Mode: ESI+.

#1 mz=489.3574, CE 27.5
55.055: 208 (C4H7+)
67.055: 440 (C5H7+)
69.070: 246 (C5H9+)
79.055: 318 (C6H7+)
81.070: 674 (C6H9+)
91.055: 307 (C7H7+)
93.070: 486 (C7H9+)
95.086: 464 (C7H11+)
105.070: 339 (C8H9+)
107.086: 358 (C8H11+)
109.102: 208 (C8H13+)
117.070: 172 (C9H9+)
119.086: 398 (C9H11+)
121.102: 198 (C9H13+)
131.086: 281 (C10H11+)
133.101: 254 (C10H13+)
135.117: 182 (C10H15+)
145.101: 232 (C11H13+)
147.117: 258 (C11H15+)
159.117: 179 (C12H15+)
173.133: 173 (C13H17+)
489.357: 999 (C30H49O5+ (precursor))
Assignment: Ion formula C30H49O5+; adduct and structure open. Estimated probability 1.00.

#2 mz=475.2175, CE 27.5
57.070: 27
67.055: 48 (C5H7+)
69.034: 70 (C4H5O+)
71.050: 34
81.070: 73 (C6H9+)
83.050: 26
85.029: 76 (C4H5O2+)
85.065: 143 (C5H9O+)
95.050: 21
95.086: 20
97.029: 30
99.044: 31
103.039: 32
109.065: 30
109.102: 116 (C8H13+)
113.060: 32
121.102: 33
123.117: 118 (C9H15+)
127.039: 62 (C6H7O3+)
139.112: 41 (C9H15O+)
151.112: 62 (C10H15O+)
169.122: 999 (C10H17O2+)
Assignment: Ion formula C22H35O11+; adduct and structure open. Estimated probability 0.98.

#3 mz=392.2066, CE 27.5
53.039: 136 (C4H5+)
67.055: 165 (C5H7+)
79.055: 156 (C6H7+)
81.034: 474 (C5H5O+)
84.045: 999 (C4H6NO+)
91.055: 300 (C7H7+)
93.070: 195 (C7H9+)
102.055: 406 (C4H8NO2+)
105.070: 253 (C8H9+)
119.086: 339 (C9H11+)
130.050: 289 (C5H8NO3+)
148.059: 127
149.023: 528 (C8H5O3+)
161.096: 249 (C11H13O+)
203.838: 134
245.154: 420 (C16H21O2+)
279.341: 127
346.201: 212
346.859: 152
367.086: 124
374.195: 124
392.207: 321 (C21H30NO6+ (precursor))
Assignment: Likely formula C21H29NO6 ([M+H]+, ion C21H30NO6+). Estimated probability 0.84.

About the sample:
Species named by the depositors: Marchantia polymorpha
Acquired on: Q Exactive
Project: Reference metabolome of Marchantia polymorpha, several tissues, redundant spectra removed
